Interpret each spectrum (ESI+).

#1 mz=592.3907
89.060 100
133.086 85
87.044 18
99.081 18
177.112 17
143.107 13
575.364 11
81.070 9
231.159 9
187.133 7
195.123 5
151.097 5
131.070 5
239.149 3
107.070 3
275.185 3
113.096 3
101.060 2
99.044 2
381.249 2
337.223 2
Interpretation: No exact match. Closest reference: dodecaethylene glycol, OCCOCCOCCOCCOCCOCCOCCOCCOCCOCCOCCOCCO ([M+NH4]+ 564.3590), shifted by +28.0313 (+C2H4). So [M+NH4]+ of C26H54O13. The link is tentative. RT = 5.5 min

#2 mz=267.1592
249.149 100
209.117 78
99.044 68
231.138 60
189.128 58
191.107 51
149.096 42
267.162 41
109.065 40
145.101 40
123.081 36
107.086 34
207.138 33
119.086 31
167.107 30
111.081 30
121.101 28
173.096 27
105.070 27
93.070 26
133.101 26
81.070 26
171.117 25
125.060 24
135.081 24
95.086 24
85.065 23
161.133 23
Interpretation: Fragment formulas: 249.149 C15H21O3+, 231.138 C15H19O2+, 209.117 C12H17O3+, 191.107 C12H15O2+, 189.128 C13H17O+, 99.044 C5H7O2+. The ion is C15H23O4+. Estimated probability 1.00. RT = 5.5 min

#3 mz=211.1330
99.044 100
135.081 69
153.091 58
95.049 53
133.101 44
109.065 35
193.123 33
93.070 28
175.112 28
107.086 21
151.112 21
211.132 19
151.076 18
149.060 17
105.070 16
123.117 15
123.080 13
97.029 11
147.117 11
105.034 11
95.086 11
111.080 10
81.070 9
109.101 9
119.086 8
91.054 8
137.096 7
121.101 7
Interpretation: Assigned ions: 153.091 C9H13O2+, 135.081 C9H11O+, 99.044 C5H7O2+. The ion is C12H19O3+. Estimated probability 1.00. RT = 5.6 min

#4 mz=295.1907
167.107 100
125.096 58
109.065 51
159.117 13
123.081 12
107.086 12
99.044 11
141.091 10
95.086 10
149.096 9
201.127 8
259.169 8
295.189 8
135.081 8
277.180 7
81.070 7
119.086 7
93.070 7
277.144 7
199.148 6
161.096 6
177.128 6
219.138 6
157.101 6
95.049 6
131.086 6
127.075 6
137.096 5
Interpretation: C17H27O4+; most likely C17H26O4 as [M+H]+. No structure assigned. Estimated probability 0.85. RT = 5.6 min

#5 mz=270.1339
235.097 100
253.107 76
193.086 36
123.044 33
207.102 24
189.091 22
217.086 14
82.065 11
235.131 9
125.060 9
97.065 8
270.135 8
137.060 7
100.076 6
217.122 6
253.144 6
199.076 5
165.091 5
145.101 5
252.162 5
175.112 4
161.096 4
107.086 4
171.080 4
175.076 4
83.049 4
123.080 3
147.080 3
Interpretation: Assigned ions: 253.107 C13H17O5+, 235.097 C13H15O4+, 207.102 C12H15O3+, 193.086 C11H13O3+, 189.091 C12H13O2+, 123.044 C7H7O2+. The ion is C13H20NO5+. Estimated probability 1.00. RT = 5.6 min

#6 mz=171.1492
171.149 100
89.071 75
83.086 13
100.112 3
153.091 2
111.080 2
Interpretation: Fragment formulas: 89.071 C3H9N2O+, 83.086 C6H11+. C9H19N2O+; most likely C9H18N2O as [M+H]+. No structure assigned. Estimated probability 0.93. RT = 5.6 min.
Candidates for C9H18N2O [M+H]+, with the chance of each: 2-amino-N-cyclohexylpropanamide, CC(N)C(=O)NC1CCCCC1 8%; 2-(methylamino)-N-(1-methylcyclopentyl)acetamide, CNCC(=O)NC1(C)CCCC1 4%; 1-Cyclohexyl-3-ethylurea, CCNC(=O)NC1CCCCC1 4%; something else 84%

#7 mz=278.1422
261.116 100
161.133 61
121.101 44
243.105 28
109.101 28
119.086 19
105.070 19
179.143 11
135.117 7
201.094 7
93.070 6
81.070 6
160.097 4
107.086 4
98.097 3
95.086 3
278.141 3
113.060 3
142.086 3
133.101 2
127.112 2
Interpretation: Assigned ions: 261.116 C12H21O4S+, 243.105 C12H19O3S+, 179.143 C12H19O+, 135.117 C10H15+, 109.101 C8H13+, 105.070 C8H9+. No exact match. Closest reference: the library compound, CC12CCC(C(S(=O)(=O)O)C1=O)C2(C)C ([M+NH4]+ 250.1108), shifted by +28.0313 (+C2H4). Formula C12H20O4S, [M+NH4]+. The link is tentative. RT = 5.6 min

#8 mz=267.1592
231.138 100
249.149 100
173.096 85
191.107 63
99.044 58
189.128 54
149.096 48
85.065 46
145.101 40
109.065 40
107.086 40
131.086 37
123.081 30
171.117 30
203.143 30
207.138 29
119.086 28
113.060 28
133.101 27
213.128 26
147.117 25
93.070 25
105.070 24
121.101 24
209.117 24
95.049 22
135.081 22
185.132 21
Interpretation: Peaks explained: 249.149 C15H21O3+, 231.138 C15H19O2+. The ion is C15H23O4+. Estimated probability 1.00. RT = 5.6 min

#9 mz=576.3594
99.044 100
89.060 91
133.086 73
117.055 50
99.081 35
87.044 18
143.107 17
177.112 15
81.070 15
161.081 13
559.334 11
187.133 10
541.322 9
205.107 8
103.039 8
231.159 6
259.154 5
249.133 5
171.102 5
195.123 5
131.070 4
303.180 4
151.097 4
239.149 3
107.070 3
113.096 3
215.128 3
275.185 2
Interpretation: C25H54NO13+; most likely C25H50O13 as [M+NH4]+. No structure assigned. Estimated probability 0.99. RT = 5.7 min

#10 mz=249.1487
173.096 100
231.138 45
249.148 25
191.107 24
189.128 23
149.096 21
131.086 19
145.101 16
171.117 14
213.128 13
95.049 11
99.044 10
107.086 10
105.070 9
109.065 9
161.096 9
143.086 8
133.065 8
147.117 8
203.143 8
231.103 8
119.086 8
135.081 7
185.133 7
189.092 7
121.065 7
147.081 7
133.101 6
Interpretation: Peaks explained: 231.138 C15H19O2+, 173.096 C12H13O+. The ion is C15H21O3+. Estimated probability 1.00. RT = 5.7 min

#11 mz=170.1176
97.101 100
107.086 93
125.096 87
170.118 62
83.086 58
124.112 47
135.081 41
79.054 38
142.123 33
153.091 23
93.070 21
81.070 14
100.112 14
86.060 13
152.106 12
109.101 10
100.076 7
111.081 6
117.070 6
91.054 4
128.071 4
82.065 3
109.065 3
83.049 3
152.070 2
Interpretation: Fragment formulas: 125.096 C8H13O+, 107.086 C8H11+, 97.101 C7H13+. The ion is C9H16NO2+. May be an in-source fragment. Estimated probability 1.00. RT = 5.7 min

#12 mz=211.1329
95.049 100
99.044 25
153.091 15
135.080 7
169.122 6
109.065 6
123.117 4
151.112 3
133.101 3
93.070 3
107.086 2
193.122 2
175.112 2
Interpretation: Fragment formulas: 99.044 C5H7O2+, 95.049 C6H7O+. The ion is C12H19O3+. Estimated probability 1.00. RT = 5.7 min

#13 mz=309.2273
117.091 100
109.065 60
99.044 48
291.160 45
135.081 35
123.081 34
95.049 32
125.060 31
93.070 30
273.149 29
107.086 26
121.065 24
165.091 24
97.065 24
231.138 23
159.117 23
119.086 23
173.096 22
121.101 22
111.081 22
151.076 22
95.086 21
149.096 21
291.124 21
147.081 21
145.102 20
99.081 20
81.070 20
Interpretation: Fragments: 117.091 C6H13O2+, 109.065 C7H9O+, 99.044 C5H7O2+. C15H33O6+; most likely C15H32O6 as [M+H]+. No structure assigned. Estimated probability 0.96. RT = 5.7 min

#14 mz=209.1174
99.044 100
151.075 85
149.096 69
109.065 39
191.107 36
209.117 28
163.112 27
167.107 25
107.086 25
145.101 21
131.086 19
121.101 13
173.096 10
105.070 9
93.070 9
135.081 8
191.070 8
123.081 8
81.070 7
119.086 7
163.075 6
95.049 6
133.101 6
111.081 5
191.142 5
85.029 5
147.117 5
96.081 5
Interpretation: Fragments: 151.075 C9H11O2+, 99.044 C5H7O2+. The ion is C12H17O3+. Estimated probability 1.00. RT = 5.7 min

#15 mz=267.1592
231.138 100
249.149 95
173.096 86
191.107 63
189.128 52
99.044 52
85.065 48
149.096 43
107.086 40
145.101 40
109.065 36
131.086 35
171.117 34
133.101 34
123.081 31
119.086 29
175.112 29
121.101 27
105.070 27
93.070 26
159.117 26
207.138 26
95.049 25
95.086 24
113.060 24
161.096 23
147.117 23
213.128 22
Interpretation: Assigned ions: 249.149 C15H21O3+, 231.138 C15H19O2+, 191.107 C12H15O2+, 173.096 C12H13O+. The ion is C15H23O4+. Estimated probability 1.00. RT = 5.7 min

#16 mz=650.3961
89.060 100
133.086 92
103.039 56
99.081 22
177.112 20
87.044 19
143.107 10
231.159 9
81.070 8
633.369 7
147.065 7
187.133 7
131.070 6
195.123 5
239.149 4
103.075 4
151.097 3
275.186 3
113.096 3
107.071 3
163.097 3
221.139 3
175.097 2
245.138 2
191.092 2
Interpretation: Fragment formulas: 133.086 C6H13O3+, 103.039 C4H7O3+, 89.060 C4H9O2+. C28H60NO15+; most likely C28H56O15 as [M+NH4]+. No structure assigned. Class: Carboxylic acids and derivatives. Estimated probability 0.95. RT = 5.8 min.
Candidates for C28H56O15 [M+NH4]+, with the chance of each: CCOC(=O)COCCOCCOCCOCCOCCOCCOCCOCCOCCOCCOCCOCCO (in silico) 6%; COC(=O)CCOCCOCCOCCOCCOCCOCCOCCOCCOCCOCCOCCOCCO 4%; something else 90%

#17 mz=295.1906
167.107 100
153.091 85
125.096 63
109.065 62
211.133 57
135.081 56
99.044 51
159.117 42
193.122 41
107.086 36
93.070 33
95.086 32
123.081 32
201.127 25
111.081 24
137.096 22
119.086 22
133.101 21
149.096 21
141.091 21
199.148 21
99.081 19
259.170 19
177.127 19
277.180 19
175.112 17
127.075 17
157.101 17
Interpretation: Fragments: 167.107 C10H15O2+, 153.091 C9H13O2+, 125.096 C8H13O+, 109.065 C7H9O+. C17H27O4+; most likely C17H26O4 as [M+H]+. No structure assigned. Estimated probability 0.80. RT = 5.8 min

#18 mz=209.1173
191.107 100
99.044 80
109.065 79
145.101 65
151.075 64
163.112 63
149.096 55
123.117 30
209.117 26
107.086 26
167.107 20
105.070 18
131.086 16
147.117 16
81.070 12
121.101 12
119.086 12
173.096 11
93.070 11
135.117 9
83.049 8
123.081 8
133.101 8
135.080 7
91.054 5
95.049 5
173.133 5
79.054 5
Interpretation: Main product ions: 191.107 C12H15O2+, 163.112 C11H15O+, 151.075 C9H11O2+, 145.101 C11H13+, 109.065 C7H9O+, 99.044 C5H7O2+. The ion is C12H17O3+. Estimated probability 1.00. RT = 5.8 min

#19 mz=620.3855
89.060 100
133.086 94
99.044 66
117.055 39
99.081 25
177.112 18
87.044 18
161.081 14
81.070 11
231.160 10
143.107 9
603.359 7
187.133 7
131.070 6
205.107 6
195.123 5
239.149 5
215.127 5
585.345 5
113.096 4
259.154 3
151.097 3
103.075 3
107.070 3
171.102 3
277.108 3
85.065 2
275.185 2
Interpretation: Peaks explained: 133.086 C6H13O3+, 99.044 C5H7O2+, 89.060 C4H9O2+. C27H58NO14+; most likely C27H54O14 as [M+NH4]+. No structure assigned. Estimated probability 0.97. RT = 5.8 min

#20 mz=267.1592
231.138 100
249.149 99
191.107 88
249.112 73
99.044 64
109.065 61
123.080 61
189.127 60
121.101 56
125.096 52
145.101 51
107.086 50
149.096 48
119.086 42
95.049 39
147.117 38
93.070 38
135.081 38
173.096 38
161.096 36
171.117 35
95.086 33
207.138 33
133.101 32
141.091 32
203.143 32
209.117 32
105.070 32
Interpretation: Fragments: 249.149 C15H21O3+, 231.138 C15H19O2+, 191.107 C12H15O2+. The ion is C15H23O4+. Estimated probability 1.00. RT = 5.8 min

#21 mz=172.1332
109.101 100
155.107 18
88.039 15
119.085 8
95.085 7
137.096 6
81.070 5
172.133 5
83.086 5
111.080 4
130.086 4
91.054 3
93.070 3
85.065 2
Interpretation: Assigned ions: 155.107 C9H15O2+, 137.096 C9H13O+, 119.085 C9H11+, 109.101 C8H13+, 95.085 C7H11+, 81.070 C6H9+. C9H18NO2+; most likely C9H14O2 as [M+NH4]+. No structure assigned. Estimated probability 0.83. RT = 5.9 min

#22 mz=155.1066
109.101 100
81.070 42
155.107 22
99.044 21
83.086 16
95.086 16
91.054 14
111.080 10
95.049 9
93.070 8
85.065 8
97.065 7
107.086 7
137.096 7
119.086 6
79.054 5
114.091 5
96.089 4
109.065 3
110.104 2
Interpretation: Fragment formulas: 109.101 C8H13+, 99.044 C5H7O2+, 95.086 C7H11+, 91.054 C7H7+, 83.086 C6H11+, 81.070 C6H9+. The ion is C9H15O2+. Estimated probability 1.00. RT = 5.9 min

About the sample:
Source given for the study: environmental samples
Instrument: Q Exactive
Study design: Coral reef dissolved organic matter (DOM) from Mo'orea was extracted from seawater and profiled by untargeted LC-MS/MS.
Method: Q Exactive LC-MS/MS, PPL extract
Setting: coral reef, Mo'orea
Material: seawater DOM (PPL extract)
Dataset: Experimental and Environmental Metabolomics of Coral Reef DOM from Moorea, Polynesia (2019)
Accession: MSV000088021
